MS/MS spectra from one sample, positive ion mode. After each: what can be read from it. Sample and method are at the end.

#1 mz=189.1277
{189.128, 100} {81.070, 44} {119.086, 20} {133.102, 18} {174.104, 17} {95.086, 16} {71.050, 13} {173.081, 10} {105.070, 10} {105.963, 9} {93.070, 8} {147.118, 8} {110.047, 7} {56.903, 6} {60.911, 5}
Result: Ion formula C13H17O+; adduct and structure open. Observed at 322 s.
Peak assignments: m/z 71.050 C4H7O+ (C9H10 lost) | m/z 81.070 C6H9+ (C7H8O lost) | m/z 93.070 C7H9+ (C6H8O lost) | m/z 95.086 C7H11+ (C6H6O lost) | m/z 105.070 C8H9+ (C5H8O lost) | m/z 119.086 C9H11+ (C4H6O lost) | m/z 133.102 C10H13+ (C3H4O lost) | m/z 147.118 C11H15+ (C2H2O lost) | m/z 174.104 C12H14O+• | m/z 189.128 C13H17O+ precursor

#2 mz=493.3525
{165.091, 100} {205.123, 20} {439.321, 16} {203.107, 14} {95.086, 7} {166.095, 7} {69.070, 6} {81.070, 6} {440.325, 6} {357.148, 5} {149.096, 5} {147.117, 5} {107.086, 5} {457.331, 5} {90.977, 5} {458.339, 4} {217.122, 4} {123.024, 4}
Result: C29H49O6+; most likely C29H48O6 as [M+H]+. No structure assigned. Likely class: Prenol lipids. Observed at 324 s.
Peak assignments: m/z 69.070 C5H9+ | m/z 81.070 C6H9+ | m/z 95.086 C7H11+ | m/z 107.086 C8H11+ | m/z 147.117 C11H15+ | m/z 149.096 C10H13O+ | m/z 165.091 C10H13O2+ | m/z 203.107 C13H15O2+ | m/z 205.123 C13H17O2+ | m/z 217.122 C14H17O2+ | m/z 439.321 C29H43O3+ (3 H2O lost) | m/z 457.331 C29H45O4+ (2 H2O lost)

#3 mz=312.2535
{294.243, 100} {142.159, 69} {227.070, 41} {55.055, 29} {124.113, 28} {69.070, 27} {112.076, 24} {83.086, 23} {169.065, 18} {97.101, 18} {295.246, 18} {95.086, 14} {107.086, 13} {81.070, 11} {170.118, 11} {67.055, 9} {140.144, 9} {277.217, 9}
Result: Ion formula C18H34NO3+; adduct and structure open. Observed at 340 s.
Peak assignments: m/z 55.055 C4H7+ | m/z 67.055 C5H7+ | m/z 69.070 C5H9+ | m/z 81.070 C6H9+ | m/z 83.086 C6H11+ | m/z 95.086 C7H11+ | m/z 97.101 C7H13+ | m/z 107.086 C8H11+ | m/z 112.076 C6H10NO+ | m/z 124.113 C8H14N+ (C10H20O3 lost) | m/z 140.144 C9H18N+ (C9H16O3 lost) | m/z 142.159 C9H20N+ (C9H14O3 lost) | m/z 170.118 C9H16NO2+ (C9H18O lost) | m/z 277.217 C18H29O2+ (H2O + NH3 lost) | m/z 294.243 C18H32NO2+ (H2O lost)

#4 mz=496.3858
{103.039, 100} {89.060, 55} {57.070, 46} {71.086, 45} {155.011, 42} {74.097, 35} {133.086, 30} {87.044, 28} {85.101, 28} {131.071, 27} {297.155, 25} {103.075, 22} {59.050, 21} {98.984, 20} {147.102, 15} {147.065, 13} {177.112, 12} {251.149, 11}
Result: Ion formula C25H54NO8+; adduct and structure open. Likely class: Carboxylic acids and derivatives. Observed at 369 s.
Peak assignments: m/z 57.070 C4H9+ | m/z 59.050 C3H7O+ | m/z 71.086 C5H11+ | m/z 85.101 C6H13+ | m/z 87.044 C4H7O2+ | m/z 89.060 C4H9O2+ | m/z 103.039 C4H7O3+ | m/z 103.075 C5H11O2+ | m/z 131.071 C6H11O3+ | m/z 133.086 C6H13O3+ | m/z 147.065 C6H11O4+ | m/z 147.102 C7H15O3+ | m/z 177.112 C8H17O4+ | m/z 251.149 C11H23O6+ | m/z 297.155 C12H25O8+ (C13H29N lost)

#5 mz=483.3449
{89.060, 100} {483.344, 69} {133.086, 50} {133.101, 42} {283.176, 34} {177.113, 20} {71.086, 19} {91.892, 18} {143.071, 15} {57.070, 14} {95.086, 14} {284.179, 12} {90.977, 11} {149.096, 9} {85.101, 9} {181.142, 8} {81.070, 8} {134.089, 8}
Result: Ion formula C29H48NaO4+; adduct and structure open. Likely class: Prenol lipids. This ion alone may not settle the call. Observed at 392 s.
Peak assignments: m/z 57.070 C4H9+ | m/z 71.086 C5H11+ | m/z 81.070 C6H9+ | m/z 85.101 C6H13+ | m/z 95.086 C7H11+ | m/z 133.101 C10H13+ | m/z 143.071 C7H11O3+ | m/z 149.096 C10H13O+ | m/z 483.344 C29H48NaO4+ precursor

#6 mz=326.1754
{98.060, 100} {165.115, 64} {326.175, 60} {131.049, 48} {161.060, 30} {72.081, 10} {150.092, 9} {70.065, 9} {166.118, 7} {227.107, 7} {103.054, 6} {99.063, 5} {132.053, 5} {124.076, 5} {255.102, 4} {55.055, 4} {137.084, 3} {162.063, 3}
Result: Ion formula C20H24NO3+; adduct and structure open. Likely class: Benzodioxoles. Observed at 304 s.
Peak assignments: m/z 55.055 C4H7+ | m/z 70.065 C4H8N+ | m/z 72.081 C4H10N+ | m/z 98.060 C5H8NO+ | m/z 103.054 C8H7+ | m/z 124.076 C7H10NO+ | m/z 131.049 C9H7O+ (C11H17NO2 lost) | m/z 150.092 C9H12NO+ (C11H12O2 lost) | m/z 161.060 C10H9O2+ (C10H15NO lost) | m/z 165.115 C10H15NO+• | m/z 227.107 C15H15O2+ (C5H9NO lost) | m/z 255.102 C16H15O3+ (C4H9N lost) | m/z 326.175 C20H24NO3+ precursor

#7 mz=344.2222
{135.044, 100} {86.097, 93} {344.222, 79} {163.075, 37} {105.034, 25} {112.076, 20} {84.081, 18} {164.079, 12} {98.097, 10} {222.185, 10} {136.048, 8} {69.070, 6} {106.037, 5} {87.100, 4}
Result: Ion formula C21H30NO3+; adduct and structure open. Likely class: Benzodioxoles. May be an in-source fragment. Observed at 341 s.
Peak assignments: m/z 69.070 C5H9+ | m/z 84.081 C5H10N+ | m/z 86.097 C5H12N+ | m/z 98.097 C6H12N+ | m/z 105.034 C7H5O+ | m/z 112.076 C6H10NO+ | m/z 135.044 C8H7O2+ | m/z 163.075 C10H11O2+ (C11H19NO lost) | m/z 222.185 C14H24NO+ (C7H6O2 lost) | m/z 344.222 C21H30NO3+ precursor

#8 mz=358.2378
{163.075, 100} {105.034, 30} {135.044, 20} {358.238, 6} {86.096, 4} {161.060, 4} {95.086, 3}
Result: Ion formula C22H32NO3+; adduct and structure open. Likely class: Benzodioxoles. Observed at 351 s.
Peak assignments: m/z 86.096 C5H12N+ | m/z 105.034 C7H5O+ | m/z 135.044 C8H7O2+ | m/z 163.075 C10H11O2+ (C12H21NO lost) | m/z 358.238 C22H32NO3+ precursor

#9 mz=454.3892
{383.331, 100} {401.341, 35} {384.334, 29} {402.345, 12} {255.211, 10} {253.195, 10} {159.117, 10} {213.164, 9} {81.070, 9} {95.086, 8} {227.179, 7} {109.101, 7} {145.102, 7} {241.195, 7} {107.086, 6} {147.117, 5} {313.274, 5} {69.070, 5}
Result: [M+NH4]+ of C27H48O4: 5beta-cholestane-3alpha,7alpha,12alpha,26-tetrol, CC(CO)CCCC(C)C1CCC2C3C(O)CC4CC(O)CCC4(C)C3CC(O)C12C, or an isomer much like it. Likely class: Steroids and steroid derivatives. Observed at 310 s.
Possible structures for C27H48O4 [M+NH4]+ (probability): 5beta-cholestane-3alpha,7alpha,12alpha,26-tetrol, CC(CO)CCCC(C)C1CCC2C3C(O)CC4CC(O)CCC4(C)C3CC(O)C12C, p=0.42 | 5beta-Cholestane-3alpha,7alpha,12alpha,23-tetrol, CC(C)CC(O)CC(C)C1CCC2C3C(O)CC4CC(O)CCC4(C)C3CC(O)C12C, p=0.05 | Cholestane-3,7,12,25-tetrol, CC(CCCC(C)(C)O)C1CCC2C3C(O)CC4CC(O)CCC4(C)C3CC(O)C12C, p=0.04 | 5alpha-Cholestane-3alpha,7alpha,16alpha,26-tetrol, CC(CO)CCCC(C)C1C(O)CC2C3C(O)CC4CC(O)CCC4(C)C3CCC21C, p=0.04 | 5beta-cholestane-3alpha,7alpha,12alpha,24-tetrol, CC(C)C(O)CCC(C)C1CCC2C3C(O)CC4CC(O)CCC4(C)C3CC(O)C12C, p=0.03 | none of these, p=0.42
Peak assignments: m/z 69.070 C5H9+ | m/z 81.070 C6H9+ | m/z 95.086 C7H11+ | m/z 107.086 C8H11+ | m/z 109.101 C8H13+ | m/z 145.102 C11H13+ | m/z 147.117 C11H15+ | m/z 159.117 C12H15+ | m/z 213.164 C16H21+ | m/z 227.179 C17H23+ | m/z 241.195 C18H25+ | m/z 313.274 C19H37O3+ (C8H15NO lost) | m/z 383.331 C27H43O+ (H9NO3 lost) | m/z 401.341 C27H45O2+ (2 H2O + NH3 lost)

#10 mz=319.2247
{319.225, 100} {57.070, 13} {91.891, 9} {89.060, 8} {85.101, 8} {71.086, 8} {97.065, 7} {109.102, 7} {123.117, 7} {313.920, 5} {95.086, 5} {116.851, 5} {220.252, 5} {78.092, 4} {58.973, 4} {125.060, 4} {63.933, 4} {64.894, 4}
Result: Ion formula C18H32NaO3+; adduct and structure open. This ion alone may not settle the call. Observed at 349 s.
Peak assignments: m/z 57.070 C4H9+ | m/z 71.086 C5H11+ | m/z 85.101 C6H13+ | m/z 95.086 C7H11+ | m/z 97.065 C6H9O+ | m/z 109.102 C8H13+ | m/z 123.117 C9H15+ (C9H17NaO3 lost) | m/z 125.060 C7H9O2+ (C11H23NaO lost) | m/z 319.225 C18H32NaO3+ precursor

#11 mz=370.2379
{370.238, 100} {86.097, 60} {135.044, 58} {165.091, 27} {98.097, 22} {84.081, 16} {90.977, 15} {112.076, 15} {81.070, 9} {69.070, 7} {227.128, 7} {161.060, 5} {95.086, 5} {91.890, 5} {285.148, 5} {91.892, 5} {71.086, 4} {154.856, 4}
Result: C23H32NO3+; most likely C23H31NO3 as [M+H]+. No structure assigned. Likely class: Benzodioxoles. Observed at 365 s.
Possible structures for C23H31NO3 [M+H]+ (probability): O=C(C=CCCCCCCC=Cc1ccc2c(c1)OCO2)N1CCCCC1, p=0.47 | none of these, p=0.53
Peak assignments: m/z 69.070 C5H9+ | m/z 71.086 C5H11+ | m/z 81.070 C6H9+ | m/z 84.081 C5H10N+ | m/z 86.097 C5H12N+ | m/z 95.086 C7H11+ | m/z 98.097 C6H12N+ | m/z 112.076 C6H10NO+ | m/z 135.044 C8H7O2+ | m/z 161.060 C10H9O2+ | m/z 165.091 C10H13O2+ | m/z 285.148 C18H21O3+ (C5H11N lost) | m/z 370.238 C23H32NO3+ precursor

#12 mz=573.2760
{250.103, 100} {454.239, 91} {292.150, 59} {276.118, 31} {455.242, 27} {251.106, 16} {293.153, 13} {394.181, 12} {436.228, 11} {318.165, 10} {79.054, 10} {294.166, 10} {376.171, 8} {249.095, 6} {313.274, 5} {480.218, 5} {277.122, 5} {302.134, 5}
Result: C34H38FN2O5+; most likely C34H37FN2O5 as [M+H]+. No structure assigned. Likely class: Pyrroles. Observed at 314 s.
Possible structures for C34H37FN2O5 [M+H]+ (probability): COC(=O)CC(O)CC(O)CCn1c(-c2ccc(F)cc2)c(-c2ccccc2)c(C(=O)Nc2ccccc2)c1C(C)C, p=0.49 | COC(CC(=O)O)CC(O)CCn1c(-c2ccc(F)cc2)c(-c2ccccc2)c(C(=O)Nc2ccccc2)c1C(C)C, p=0.15 | CC(C)c1c(C(=O)Nc2ccccc2)c(-c2ccccc2)c(-c2ccc(F)cc2)n1CCC(O)CC(CO)CC(=O)O, p=0.03 | none of these, p=0.33
Peak assignments: m/z 79.054 C6H7+ | m/z 250.103 C17H13FN+ | m/z 276.118 C19H15FN+ | m/z 292.150 C20H19FN+ | m/z 294.166 C20H21FN+ | m/z 302.134 C21H17FN+ | m/z 318.165 C22H21FN+

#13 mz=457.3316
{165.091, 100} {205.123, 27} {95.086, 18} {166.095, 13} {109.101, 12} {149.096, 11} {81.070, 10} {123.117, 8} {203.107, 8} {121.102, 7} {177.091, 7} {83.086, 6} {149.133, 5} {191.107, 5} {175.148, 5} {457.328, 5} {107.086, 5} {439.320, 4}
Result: Ion formula C29H45O4+; adduct and structure open. Likely class: Prenol lipids. Observed at 391 s.
Peak assignments: m/z 81.070 C6H9+ | m/z 83.086 C6H11+ | m/z 95.086 C7H11+ | m/z 107.086 C8H11+ | m/z 109.101 C8H13+ | m/z 121.102 C9H13+ | m/z 123.117 C9H15+ | m/z 149.096 C10H13O+ | m/z 149.133 C11H17+ | m/z 165.091 C10H13O2+ | m/z 175.148 C13H19+ | m/z 177.091 C11H13O2+ | m/z 191.107 C12H15O2+ | m/z 203.107 C13H15O2+ | m/z 205.123 C13H17O2+ | m/z 457.328 C29H45O4+ precursor

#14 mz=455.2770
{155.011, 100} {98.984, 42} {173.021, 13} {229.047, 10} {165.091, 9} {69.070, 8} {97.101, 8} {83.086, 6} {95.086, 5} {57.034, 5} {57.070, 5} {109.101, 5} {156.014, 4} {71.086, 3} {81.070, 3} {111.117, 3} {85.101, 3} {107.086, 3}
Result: Ion formula C21H44O8P+; adduct and structure open. Likely class: Glycerophospholipids. Observed at 322 s.
Peak assignments: m/z 57.034 C3H5O+ | m/z 57.070 C4H9+ | m/z 69.070 C5H9+ | m/z 83.086 C6H11+ | m/z 95.086 C7H11+ | m/z 97.101 C7H13+ | m/z 98.984 H4O4P+ | m/z 109.101 C8H13+ | m/z 155.011 C3H8O5P+ | m/z 165.091 C10H13O2+ | m/z 173.021 C3H10O6P+ | m/z 229.047 C6H14O7P+

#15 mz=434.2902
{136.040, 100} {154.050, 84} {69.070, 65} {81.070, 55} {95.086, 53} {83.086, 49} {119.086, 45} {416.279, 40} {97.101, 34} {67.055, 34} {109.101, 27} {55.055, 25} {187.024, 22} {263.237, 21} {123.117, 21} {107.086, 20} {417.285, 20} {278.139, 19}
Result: Ion formula C25H40NO5+; adduct and structure open. Likely class: Benzene and substituted derivatives. Observed at 339 s.
Peak assignments: m/z 55.055 C4H7+ | m/z 67.055 C5H7+ | m/z 69.070 C5H9+ | m/z 81.070 C6H9+ | m/z 83.086 C6H11+ | m/z 95.086 C7H11+ | m/z 97.101 C7H13+ | m/z 107.086 C8H11+ | m/z 109.101 C8H13+ | m/z 119.086 C9H11+ | m/z 123.117 C9H15+ | m/z 136.040 C7H6NO2+ | m/z 154.050 C7H8NO3+ | m/z 263.237 C18H31O+ (C7H9NO4 lost) | m/z 278.139 C15H20NO4+ (C10H20O lost) | m/z 416.279 C25H38NO4+ (H2O lost)

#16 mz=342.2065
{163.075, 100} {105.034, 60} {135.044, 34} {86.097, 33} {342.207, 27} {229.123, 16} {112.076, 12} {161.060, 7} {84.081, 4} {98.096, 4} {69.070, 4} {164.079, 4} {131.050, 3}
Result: Ion formula C21H28NO3+; adduct and structure open. Likely class: Benzodioxoles. Observed at 333 s.
Peak assignments: m/z 69.070 C5H9+ | m/z 84.081 C5H10N+ | m/z 86.097 C5H12N+ | m/z 98.096 C6H12N+ | m/z 105.034 C7H5O+ | m/z 112.076 C6H10NO+ | m/z 135.044 C8H7O2+ | m/z 161.060 C10H9O2+ (C11H19NO lost) | m/z 163.075 C10H11O2+ (C11H17NO lost) | m/z 229.123 C15H17O2+ (C6H11NO lost) | m/z 342.207 C21H28NO3+ precursor

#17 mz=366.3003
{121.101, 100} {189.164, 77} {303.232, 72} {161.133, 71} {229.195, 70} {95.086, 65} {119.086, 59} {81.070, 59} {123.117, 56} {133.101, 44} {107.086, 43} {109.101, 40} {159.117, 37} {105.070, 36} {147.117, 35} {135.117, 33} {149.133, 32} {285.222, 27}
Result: C22H40NO3+; most likely C22H36O3 as [M+NH4]+. No structure assigned. Observed at 323 s.
Peak assignments: m/z 81.070 C6H9+ | m/z 95.086 C7H11+ | m/z 105.070 C8H9+ | m/z 107.086 C8H11+ | m/z 109.101 C8H13+ | m/z 119.086 C9H11+ | m/z 121.101 C9H13+ | m/z 123.117 C9H15+ | m/z 133.101 C10H13+ | m/z 135.117 C10H15+ | m/z 147.117 C11H15+ | m/z 149.133 C11H17+ | m/z 159.117 C12H15+ | m/z 161.133 C12H17+ | m/z 189.164 C14H21+ (C8H19NO3 lost) | m/z 285.222 C20H29O+ (C2H11NO2 lost) | m/z 303.232 C20H31O2+ (C2H9NO lost)

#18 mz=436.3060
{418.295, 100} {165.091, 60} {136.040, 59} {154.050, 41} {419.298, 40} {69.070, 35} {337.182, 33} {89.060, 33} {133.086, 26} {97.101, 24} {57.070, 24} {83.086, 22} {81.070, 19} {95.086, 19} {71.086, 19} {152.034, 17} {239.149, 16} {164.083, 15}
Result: Ion formula C25H42NO5+; adduct and structure open. Likely class: Benzene and substituted derivatives. Observed at 358 s.
Peak assignments: m/z 57.070 C4H9+ | m/z 69.070 C5H9+ | m/z 71.086 C5H11+ | m/z 81.070 C6H9+ | m/z 83.086 C6H11+ | m/z 95.086 C7H11+ | m/z 97.101 C7H13+ | m/z 136.040 C7H6NO2+ | m/z 152.034 C7H6NO3+ | m/z 154.050 C7H8NO3+ | m/z 164.083 C10H12O2+• | m/z 165.091 C10H13O2+ | m/z 418.295 C25H40NO4+ (H2O lost)

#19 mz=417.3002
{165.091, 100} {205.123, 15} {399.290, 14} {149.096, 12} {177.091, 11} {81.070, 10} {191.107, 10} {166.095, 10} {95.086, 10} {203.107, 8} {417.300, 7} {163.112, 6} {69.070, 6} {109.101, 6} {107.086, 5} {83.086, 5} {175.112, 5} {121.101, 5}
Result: Ion formula C26H41O4+; adduct and structure open. Likely class: Prenol lipids. Observed at 359 s.
Peak assignments: m/z 69.070 C5H9+ | m/z 81.070 C6H9+ | m/z 83.086 C6H11+ | m/z 95.086 C7H11+ | m/z 107.086 C8H11+ | m/z 109.101 C8H13+ | m/z 121.101 C9H13+ | m/z 149.096 C10H13O+ | m/z 163.112 C11H15O+ | m/z 165.091 C10H13O2+ | m/z 175.112 C12H15O+ | m/z 177.091 C11H13O2+ | m/z 191.107 C12H15O2+ | m/z 203.107 C13H15O2+ | m/z 205.123 C13H17O2+ | m/z 399.290 C26H39O3+ (H2O lost) | m/z 417.300 C26H41O4+ precursor

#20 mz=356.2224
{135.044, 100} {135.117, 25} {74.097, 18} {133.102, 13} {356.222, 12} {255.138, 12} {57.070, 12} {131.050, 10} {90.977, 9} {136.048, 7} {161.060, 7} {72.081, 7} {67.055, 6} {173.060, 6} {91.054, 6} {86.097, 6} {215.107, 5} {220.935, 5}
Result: Ion formula C22H30NO3+; adduct and structure open. Likely class: Benzodioxoles. Observed at 343 s.
Peak assignments: m/z 57.070 C4H9+ | m/z 67.055 C5H7+ | m/z 72.081 C4H10N+ | m/z 74.097 C4H12N+ | m/z 86.097 C5H12N+ | m/z 91.054 C7H7+ | m/z 131.050 C9H7O+ | m/z 133.102 C10H13+ | m/z 135.044 C8H7O2+ | m/z 135.117 C10H15+ | m/z 161.060 C10H9O2+ (C12H21NO lost) | m/z 173.060 C11H9O2+ (C11H21NO lost) | m/z 215.107 C14H15O2+ (C8H15NO lost) | m/z 255.138 C17H19O2+ (C5H11NO lost) | m/z 356.222 C22H30NO3+ precursor

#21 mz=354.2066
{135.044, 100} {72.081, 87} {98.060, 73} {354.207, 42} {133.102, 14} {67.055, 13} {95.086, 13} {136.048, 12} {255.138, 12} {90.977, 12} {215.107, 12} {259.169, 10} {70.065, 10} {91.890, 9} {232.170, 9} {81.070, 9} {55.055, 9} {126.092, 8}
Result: Ion formula C22H28NO3+; adduct and structure open. Likely class: Benzodioxoles. Observed at 336 s.
Peak assignments: m/z 55.055 C4H7+ | m/z 67.055 C5H7+ | m/z 70.065 C4H8N+ | m/z 72.081 C4H10N+ | m/z 81.070 C6H9+ | m/z 95.086 C7H11+ | m/z 98.060 C5H8NO+ | m/z 126.092 C7H12NO+ | m/z 133.102 C10H13+ | m/z 135.044 C8H7O2+ | m/z 215.107 C14H15O2+ (C8H13NO lost) | m/z 232.170 C15H22NO+ (C7H6O2 lost) | m/z 255.138 C17H19O2+ (C5H9NO lost) | m/z 259.169 C17H23O2+ (C5H5NO lost) | m/z 354.207 C22H28NO3+ precursor

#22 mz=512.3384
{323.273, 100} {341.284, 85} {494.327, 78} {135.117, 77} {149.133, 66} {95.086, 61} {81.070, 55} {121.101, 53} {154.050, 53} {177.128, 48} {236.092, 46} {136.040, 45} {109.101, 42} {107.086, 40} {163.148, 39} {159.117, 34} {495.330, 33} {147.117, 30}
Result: C31H46NO5+; most likely C31H45NO5 as [M+H]+. No structure assigned. Likely class: Steroids and steroid derivatives. Observed at 350 s.
Possible structures for C31H45NO5 [M+H]+ (probability): CC(CCC(=O)Nc1ccc(O)c(C(=O)O)c1)C1CCC2C3CCC4CC(O)CCC4(C)C3CCC12C (in silico), p=0.20 | CC(CCC(=O)Nc1ccc(O)c(C(=O)O)c1)C1CCC2C3C(O)CC4CCCCC4(C)C3CCC12C, p=0.05 | none of these, p=0.75
Peak assignments: m/z 81.070 C6H9+ | m/z 95.086 C7H11+ | m/z 107.086 C8H11+ | m/z 109.101 C8H13+ | m/z 121.101 C9H13+ | m/z 135.117 C10H15+ | m/z 136.040 C7H6NO2+ | m/z 147.117 C11H15+ | m/z 149.133 C11H17+ | m/z 154.050 C7H8NO3+ | m/z 159.117 C12H15+ | m/z 163.148 C12H19+ | m/z 177.128 C12H17O+ | m/z 236.092 C12H14NO4+ | m/z 323.273 C24H35+ (C7H11NO5 lost) | m/z 341.284 C24H37O+ (C7H9NO4 lost) | m/z 494.327 C31H44NO4+ (H2O lost)

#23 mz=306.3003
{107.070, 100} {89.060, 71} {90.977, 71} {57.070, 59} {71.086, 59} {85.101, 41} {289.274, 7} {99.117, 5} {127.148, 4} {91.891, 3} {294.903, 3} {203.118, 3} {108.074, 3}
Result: C17H40NO3+; most likely C17H36O3 as [M+NH4]+. No structure assigned. Likely class: Organooxygen compounds. Observed at 376 s.
Possible structures for C17H36O3 [M+NH4]+ (probability): 2-(2-tridecoxyethoxy)ethanol, CCCCCCCCCCCCCOCCOCCO, p=0.16 | none of these, p=0.84
Peak assignments: m/z 57.070 C4H9+ | m/z 71.086 C5H11+ | m/z 85.101 C6H13+ | m/z 99.117 C7H15+ | m/z 107.070 C4H11O3+ (C13H29N lost) | m/z 127.148 C9H19+ (C8H21NO3 lost) | m/z 289.274 C17H37O3+ (NH3 lost)

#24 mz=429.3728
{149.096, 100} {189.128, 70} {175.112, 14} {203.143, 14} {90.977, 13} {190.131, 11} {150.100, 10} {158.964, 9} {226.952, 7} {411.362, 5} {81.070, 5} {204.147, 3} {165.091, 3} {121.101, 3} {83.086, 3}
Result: Ion formula C29H49O2+; adduct and structure open. Likely class: Prenol lipids. Observed at 318 s.
Peak assignments: m/z 81.070 C6H9+ | m/z 149.096 C10H13O+ | m/z 175.112 C12H15O+ | m/z 189.128 C13H17O+ | m/z 203.143 C14H19O+ | m/z 411.362 C29H47O+ (H2O lost)

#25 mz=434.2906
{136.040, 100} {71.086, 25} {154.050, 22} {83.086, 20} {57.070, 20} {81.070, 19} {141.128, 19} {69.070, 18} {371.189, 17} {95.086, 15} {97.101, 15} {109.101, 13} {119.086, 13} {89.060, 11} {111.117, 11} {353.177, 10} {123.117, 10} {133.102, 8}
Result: Ion formula C25H40NO5+; adduct and structure open. Likely class: Benzene and substituted derivatives. Observed at 366 s.
Peak assignments: m/z 57.070 C4H9+ | m/z 69.070 C5H9+ | m/z 71.086 C5H11+ | m/z 81.070 C6H9+ | m/z 83.086 C6H11+ | m/z 95.086 C7H11+ | m/z 97.101 C7H13+ | m/z 109.101 C8H13+ | m/z 111.117 C8H15+ | m/z 119.086 C9H11+ | m/z 123.117 C9H15+ | m/z 133.102 C10H13+ | m/z 136.040 C7H6NO2+ | m/z 141.128 C9H17O+ | m/z 154.050 C7H8NO3+

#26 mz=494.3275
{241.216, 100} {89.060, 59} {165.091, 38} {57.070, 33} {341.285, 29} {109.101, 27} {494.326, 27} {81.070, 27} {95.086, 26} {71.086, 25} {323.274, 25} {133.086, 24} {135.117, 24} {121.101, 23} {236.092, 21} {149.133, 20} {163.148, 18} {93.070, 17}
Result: Ion formula C31H44NO4+; adduct and structure open. This ion alone may not settle the call. Observed at 350 s.
Peak assignments: m/z 57.070 C4H9+ | m/z 71.086 C5H11+ | m/z 81.070 C6H9+ | m/z 93.070 C7H9+ | m/z 95.086 C7H11+ | m/z 109.101 C8H13+ | m/z 121.101 C9H13+ | m/z 135.117 C10H15+ | m/z 149.133 C11H17+ | m/z 163.148 C12H19+ | m/z 165.091 C10H13O2+ | m/z 236.092 C12H14NO4+ | m/z 241.216 C15H29O2+ | m/z 323.274 C24H35+ (C7H9NO4 lost) | m/z 341.285 C24H37O+ (C7H7NO3 lost) | m/z 494.326 C31H44NO4+ precursor

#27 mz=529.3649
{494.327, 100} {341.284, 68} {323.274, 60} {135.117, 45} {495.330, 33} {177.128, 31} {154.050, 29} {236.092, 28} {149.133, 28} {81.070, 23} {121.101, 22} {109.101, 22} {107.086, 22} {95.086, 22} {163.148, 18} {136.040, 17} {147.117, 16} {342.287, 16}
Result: C31H49N2O5+; most likely C31H45NO5 as [M+NH4]+. No structure assigned. Likely class: Steroids and steroid derivatives. Observed at 350 s.
Possible structures for C31H45NO5 [M+NH4]+ (probability): CC(CCC(=O)Nc1ccc(O)c(C(=O)O)c1)C1CCC2C3CCC4CC(O)CCC4(C)C3CCC12C (in silico), p=0.15 | CC(CCC(=O)Nc1ccc(O)c(C(=O)O)c1)C1CCC2C3C(O)CC4CCCCC4(C)C3CCC12C, p=0.06 | none of these, p=0.79
Peak assignments: m/z 81.070 C6H9+ | m/z 95.086 C7H11+ | m/z 107.086 C8H11+ | m/z 109.101 C8H13+ | m/z 121.101 C9H13+ | m/z 135.117 C10H15+ | m/z 136.040 C7H6NO2+ | m/z 147.117 C11H15+ | m/z 149.133 C11H17+ | m/z 154.050 C7H8NO3+ | m/z 163.148 C12H19+ | m/z 177.128 C12H17O+ | m/z 236.092 C12H14NO4+ | m/z 323.274 C24H35+ | m/z 341.284 C24H37O+ (C7H12N2O4 lost) | m/z 494.327 C31H44NO4+ (H2O + NH3 lost)

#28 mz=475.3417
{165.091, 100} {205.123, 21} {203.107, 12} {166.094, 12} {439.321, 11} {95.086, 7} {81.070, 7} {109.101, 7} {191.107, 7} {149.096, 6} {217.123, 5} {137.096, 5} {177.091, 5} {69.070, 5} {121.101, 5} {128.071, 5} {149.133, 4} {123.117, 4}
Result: Ion formula C29H47O5+; adduct and structure open. Likely class: Prenol lipids. Observed at 324 s.
Peak assignments: m/z 69.070 C5H9+ | m/z 81.070 C6H9+ | m/z 95.086 C7H11+ | m/z 109.101 C8H13+ | m/z 121.101 C9H13+ | m/z 123.117 C9H15+ | m/z 137.096 C9H13O+ | m/z 149.096 C10H13O+ | m/z 149.133 C11H17+ | m/z 165.091 C10H13O2+ | m/z 177.091 C11H13O2+ | m/z 191.107 C12H15O2+ | m/z 203.107 C13H15O2+ | m/z 205.123 C13H17O2+ | m/z 217.123 C14H17O2+ | m/z 439.321 C29H43O3+ (2 H2O lost)

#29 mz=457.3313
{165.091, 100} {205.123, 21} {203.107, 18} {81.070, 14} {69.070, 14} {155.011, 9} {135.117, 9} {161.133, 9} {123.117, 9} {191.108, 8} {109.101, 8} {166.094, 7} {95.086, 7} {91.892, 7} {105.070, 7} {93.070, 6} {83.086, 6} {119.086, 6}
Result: Ion formula C29H45O4+; adduct and structure open. Likely class: Prenol lipids. Observed at 325 s.
Peak assignments: m/z 69.070 C5H9+ | m/z 81.070 C6H9+ | m/z 83.086 C6H11+ | m/z 93.070 C7H9+ | m/z 95.086 C7H11+ | m/z 105.070 C8H9+ | m/z 109.101 C8H13+ | m/z 119.086 C9H11+ | m/z 123.117 C9H15+ | m/z 135.117 C10H15+ | m/z 161.133 C12H17+ | m/z 165.091 C10H13O2+ | m/z 191.108 C12H15O2+ | m/z 203.107 C13H15O2+ | m/z 205.123 C13H17O2+

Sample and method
Species: Homo sapiens
Instrument: Q Exactive
Study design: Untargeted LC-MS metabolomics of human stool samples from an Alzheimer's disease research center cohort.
Material: stool
Title: U19 Stanford ADRC Samples
Keywords: metabolomics, stool samples
